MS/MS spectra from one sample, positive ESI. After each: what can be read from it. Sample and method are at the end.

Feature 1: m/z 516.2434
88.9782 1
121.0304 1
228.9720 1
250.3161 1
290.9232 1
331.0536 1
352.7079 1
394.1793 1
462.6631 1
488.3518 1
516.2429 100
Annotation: Not annotated. tR 183 s. Energy setting: 23.

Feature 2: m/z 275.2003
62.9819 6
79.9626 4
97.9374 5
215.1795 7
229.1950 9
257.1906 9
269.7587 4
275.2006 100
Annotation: Ion formula C18H27O2+; adduct and structure open. (p = 0.98). tR 137 s. Energy setting: 23.
Peaks: 275.2006 = precursor | 257.1906 = C18H25O+ | 229.1950 = C17H25+ | 215.1795 = C16H23+

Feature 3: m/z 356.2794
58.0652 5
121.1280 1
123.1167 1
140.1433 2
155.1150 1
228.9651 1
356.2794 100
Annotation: Ion C20H38NO4+, likely [M+H]+ of C20H37NO4; structure open. Class: Fatty Acyls. (p = 0.95). tR 106 s. Energy setting: 23.
Candidates for C20H37NO4 [M+H]+, with the chance of each: 11% COC(=O)CCCCCCCCC(=O)OC1CC(C)(C)NC(C)(C)C1 (in silico) | 3% CCC(C)(CC(C)(C)C(=O)OC)C(=O)OC1CC(C)(C)NC(C)(C)C1 | 86% not listed
Peaks: 356.2794 = precursor | 140.1433 = C9H18N+ | 123.1167 = C9H15+ | 58.0652 = C3H8N+

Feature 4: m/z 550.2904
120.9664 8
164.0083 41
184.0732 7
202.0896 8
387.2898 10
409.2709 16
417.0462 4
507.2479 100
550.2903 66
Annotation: Ion formula C27H46NNaO7P+; adduct and structure open. Class: Glycerophospholipids. (p = 0.98). tR 270 s. Energy setting: 23.
Peaks: 550.2903 = precursor | 507.2479 = C25H41NaO7P+ | 409.2709 = C25H38NaO3+ | 387.2898 = C25H39O3+ | 164.0083 = C2H8NNaO4P+

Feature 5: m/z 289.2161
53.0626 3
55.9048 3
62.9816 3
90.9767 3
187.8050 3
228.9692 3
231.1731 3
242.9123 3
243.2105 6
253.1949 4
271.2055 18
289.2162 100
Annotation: Ion formula C19H29O2+; adduct and structure open. (p = 0.99). tR 159 s. Energy setting: 23.
Candidates for C19H28O2 [M+H]+, with the chance of each: 28% 18-Methyl-19-nortestosterone, CCC12CCC3C4CCC(=O)C=C4CCC3C1CCC2O | 18% Dehydroepiandrosterone, CC12CCC3C(CC=C4CC(O)CCC43C)C1CCC2=O | 10% Normethandrone, CC1(O)CCC2C3CCC4=CC(=O)CCC4C3CCC21C | 8% Trestolone, CC1CC2=CC(=O)CCC2C2CCC3(C)C(O)CCC3C12 | 36% not listed
Peaks: 289.2162 = precursor | 271.2055 = C19H27O+ | 253.1949 = C19H25+ | 243.2105 = C18H27+

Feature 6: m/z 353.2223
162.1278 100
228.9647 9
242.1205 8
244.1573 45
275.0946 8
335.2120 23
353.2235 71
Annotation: Ion formula C22H29N2O2+; adduct and structure open. Class: Oxazinanes. (p = 1.00). tR 96 s. Energy setting: 23.
Peaks: 353.2235 = precursor | 335.2120 = C22H27N2O+ | 244.1573 = C15H20N2O+• | 162.1278 = C11H16N+

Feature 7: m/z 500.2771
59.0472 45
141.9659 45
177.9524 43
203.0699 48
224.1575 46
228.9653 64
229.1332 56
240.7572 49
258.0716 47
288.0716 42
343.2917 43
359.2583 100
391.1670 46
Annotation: Level 3: LPE 20:5 | C25H42NO7P | [M+H]+. tR 227 s. Energy setting: 23.
Peaks: 359.2583 = C23H35O3+ | 203.0699 = C12H11O3+

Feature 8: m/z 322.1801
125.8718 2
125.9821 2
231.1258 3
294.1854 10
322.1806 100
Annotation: Ion formula C21H24NO2+; adduct and structure open. (p = 0.97). tR 139 s. Energy setting: 23.
Candidates for C21H23NO2 [M+H]+, with the chance of each: 10% CC(C)C1OC(=O)C(C)(Cc2ccccc2)N=C1c1ccccc1 | 90% not listed
Peaks: 322.1806 = precursor | 294.1854 = C20H24NO+ | 231.1258 = C14H17NO2+•

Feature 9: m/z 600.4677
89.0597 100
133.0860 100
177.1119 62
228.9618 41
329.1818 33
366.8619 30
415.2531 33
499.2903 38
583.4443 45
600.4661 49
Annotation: [M+NH4]+ of C30H62O10: Polidocanol, CCCCCCCCCCCCOCCOCCOCCOCCOCCOCCOCCOCCOCCO, or an isomer much like it. Class: Organooxygen compounds. (p = 0.91). tR 266 s. Energy setting: 23.
Candidates for C30H62O10 [M+NH4]+, with the chance of each: 41% Polidocanol, CCCCCCCCCCCCOCCOCCOCCOCCOCCOCCOCCOCCOCCO | 59% not listed
Peaks: 600.4661 = precursor | 415.2531 = C18H39O10+ | 177.1119 = C8H17O4+ | 133.0860 = C6H13O3+ | 89.0597 = C4H9O2+

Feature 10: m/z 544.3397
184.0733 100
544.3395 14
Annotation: [M+H]+ of LPC 20:4, C28H50NO7P (rule-based lipid annotation). Double-bond position and branching are not determined. tR 259 s. Energy setting: 23.
Peaks: 544.3395 = precursor | 184.0733 = C5H15NO4P+

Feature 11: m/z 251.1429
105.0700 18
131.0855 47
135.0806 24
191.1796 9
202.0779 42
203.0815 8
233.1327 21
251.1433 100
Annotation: Ion formula C18H19O+; adduct and structure open. (p = 1.00). tR 187 s. Energy setting: 23.
Peaks: 251.1433 = precursor | 233.1327 = C18H17+ | 135.0806 = C9H11O+ | 131.0855 = C10H11+ | 105.0700 = C8H9+

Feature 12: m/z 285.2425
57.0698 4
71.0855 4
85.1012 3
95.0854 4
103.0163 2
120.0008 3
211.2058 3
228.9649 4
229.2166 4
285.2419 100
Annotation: Ion formula C17H33O3+; adduct and structure open. (p = 0.99). tR 271 s. Energy setting: 23.
Peaks: 285.2419 = precursor | 229.2166 = C14H29O2+ | 211.2058 = C14H27O+ | 95.0854 = C7H11+ | 85.1012 = C6H13+ | 71.0855 = C5H11+ | 57.0698 = C4H9+

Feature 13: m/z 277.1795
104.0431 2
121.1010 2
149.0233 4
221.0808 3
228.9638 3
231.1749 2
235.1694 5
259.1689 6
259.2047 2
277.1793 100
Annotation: Ion formula C17H25O3+; adduct and structure open. (p = 0.94). tR 118 s. Energy setting: 23.
Candidates for C17H24O3 [M+H]+, with the chance of each: 11% C=C1CC(C(C)=O)(C(C)=O)C2CC1C(C)(C)C(=O)C2C | 89% not listed
Peaks: 277.1793 = precursor | 259.1689 = C17H23O2+ | 235.1694 = C15H23O2+ | 231.1749 = C16H23O+ | 149.0233 = C8H5O3+ | 121.1010 = C9H13+

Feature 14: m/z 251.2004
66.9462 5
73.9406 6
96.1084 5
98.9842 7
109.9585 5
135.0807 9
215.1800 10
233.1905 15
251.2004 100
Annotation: Ion formula C16H27O2+; adduct and structure open. (p = 0.96). tR 134 s. Energy setting: 23.
Candidates for C16H26O2 [M+H]+, with the chance of each: 11% CC12CCC3C(C)(C)C(=O)CCC3(C)C1CCO2 | 5% CC1(C)C(=O)CCC2C1CCC1(C)C(O)CCC21 | 3% 1,4-dicyclohexylbut-2-yne-1,4-diol, OC(C#CC(O)C1CCCCC1)C1CCCCC1 | 81% not listed
Peaks: 251.2004 = precursor | 233.1905 = C16H25O+ | 215.1800 = C16H23+ | 135.0807 = C9H11O+

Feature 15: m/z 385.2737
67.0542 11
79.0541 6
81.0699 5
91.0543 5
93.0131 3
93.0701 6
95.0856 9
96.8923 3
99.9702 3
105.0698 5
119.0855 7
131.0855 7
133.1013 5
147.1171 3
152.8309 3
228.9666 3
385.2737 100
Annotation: Ion formula C25H37O3+; adduct and structure open. Possibly formed in the source. (p = 0.98). tR 251 s. Energy setting: 23.
Peaks: 385.2737 = precursor | 147.1171 = C11H15+ | 133.1013 = C10H13+ | 131.0855 = C10H11+ | 119.0855 = C9H11+ | 105.0698 = C8H9+ | 95.0856 = C7H11+ | 93.0701 = C7H9+ | 91.0543 = C7H7+ | 81.0699 = C6H9+ | 79.0541 = C6H7+ | 67.0542 = C5H7+

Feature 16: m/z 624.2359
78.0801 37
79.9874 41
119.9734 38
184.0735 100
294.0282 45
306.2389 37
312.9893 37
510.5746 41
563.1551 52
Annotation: No annotation. tR 260 s. Energy setting: 23.

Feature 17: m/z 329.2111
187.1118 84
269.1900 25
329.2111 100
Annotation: Ion formula C21H29O3+; adduct and structure open. Class: Prenol lipids. (p = 1.00). tR 238 s. Energy setting: 23.
Peaks: 329.2111 = precursor | 269.1900 = C19H25O+ | 187.1118 = C13H15O+

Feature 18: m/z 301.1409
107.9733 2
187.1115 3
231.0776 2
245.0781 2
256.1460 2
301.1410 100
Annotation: Ion formula C16H22NaO4+; adduct and structure open. (p = 0.95). tR 191 s. Energy setting: 23.
Candidates for C16H22O4 [M+Na]+, with the chance of each: 43% Dibutyl phthalate, CCCCOC(=O)c1ccccc1C(=O)OCCCC | 57% not listed
Peaks: 301.1410 = precursor | 245.0781 = C12H14NaO4+ | 187.1115 = C13H15O+

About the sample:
Sample origin: Homo sapiens
MS platform: Thermo Orbitrap Exploris 240
Time: 48 hours post infection
Treatment: HCMV infection (TB40/E-GFP)
Material: cultured fibroblast cells
Strain: HFF-hTERT fibroblasts
Run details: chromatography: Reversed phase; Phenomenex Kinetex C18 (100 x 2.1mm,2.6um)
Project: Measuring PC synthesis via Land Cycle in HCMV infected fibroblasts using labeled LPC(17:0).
